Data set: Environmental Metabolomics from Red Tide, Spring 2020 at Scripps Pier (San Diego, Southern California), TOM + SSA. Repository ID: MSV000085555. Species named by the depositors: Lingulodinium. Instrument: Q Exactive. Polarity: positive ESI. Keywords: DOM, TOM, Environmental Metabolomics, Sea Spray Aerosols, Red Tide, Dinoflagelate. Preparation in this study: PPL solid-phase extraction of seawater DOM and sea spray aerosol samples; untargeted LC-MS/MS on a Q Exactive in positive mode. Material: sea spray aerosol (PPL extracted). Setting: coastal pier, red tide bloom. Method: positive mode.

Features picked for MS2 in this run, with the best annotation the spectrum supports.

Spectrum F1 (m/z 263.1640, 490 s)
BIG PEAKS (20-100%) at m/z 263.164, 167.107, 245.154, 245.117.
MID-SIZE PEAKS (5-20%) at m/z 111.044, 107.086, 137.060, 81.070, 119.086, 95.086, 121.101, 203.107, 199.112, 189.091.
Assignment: Ion formula C16H23O3+; adduct and structure open.
Assigned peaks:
- 81.070 C6H9+
- 95.086 C7H11+
- 107.086 C8H11+
- 111.044 C6H7O2+
- 119.086 C9H11+
- 137.060 C8H9O2+
- 167.107 C10H15O2+
- 189.091 C12H13O2+
- 199.112 C14H15O+
- 203.107 C13H15O2+
- 245.154 C16H21O2+
- 263.164 precursor

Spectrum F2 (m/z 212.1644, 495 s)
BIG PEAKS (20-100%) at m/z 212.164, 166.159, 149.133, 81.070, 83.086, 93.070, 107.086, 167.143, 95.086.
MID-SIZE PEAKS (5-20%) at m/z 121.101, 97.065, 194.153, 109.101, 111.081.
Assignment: Ion formula C12H22NO2+; adduct and structure open.
Assigned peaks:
- 81.070 C6H9+
- 83.086 C6H11+
- 93.070 C7H9+
- 95.086 C7H11+
- 97.065 C6H9O+
- 107.086 C8H11+
- 109.101 C8H13+
- 111.081 C7H11O+
- 149.133 C11H17+
- 166.159 C11H20N+
- 167.143 C11H19O+
- 212.164 precursor

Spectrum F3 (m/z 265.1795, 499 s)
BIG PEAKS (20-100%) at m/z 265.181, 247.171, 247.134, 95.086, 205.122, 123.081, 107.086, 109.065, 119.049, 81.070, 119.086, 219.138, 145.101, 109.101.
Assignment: Ion formula C16H25O3+; adduct and structure open.
Assigned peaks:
- 81.070 C6H9+
- 95.086 C7H11+
- 107.086 C8H11+
- 109.065 C7H9O+
- 109.101 C8H13+
- 119.049 C8H7O+
- 119.086 C9H11+
- 145.101 C11H13+
- 205.122 C13H17O2+
- 219.138 C14H19O2+
- 247.171 C16H23O2+
- 265.181 precursor

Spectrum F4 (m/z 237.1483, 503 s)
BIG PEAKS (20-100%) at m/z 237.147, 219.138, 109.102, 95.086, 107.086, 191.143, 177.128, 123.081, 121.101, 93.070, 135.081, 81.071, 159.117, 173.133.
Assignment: Unassigned.

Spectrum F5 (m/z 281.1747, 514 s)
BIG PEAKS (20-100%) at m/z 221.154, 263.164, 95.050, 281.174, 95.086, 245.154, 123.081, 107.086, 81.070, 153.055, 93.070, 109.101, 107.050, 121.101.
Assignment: Ion formula C16H25O4+; adduct and structure open.
Assigned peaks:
- 81.070 C6H9+
- 93.070 C7H9+
- 95.050 C6H7O+
- 95.086 C7H11+
- 107.050 C7H7O+
- 107.086 C8H11+
- 109.101 C8H13+
- 153.055 C8H9O3+
- 221.154 C14H21O2+
- 245.154 C16H21O2+
- 263.164 C16H23O3+
- 281.174 precursor
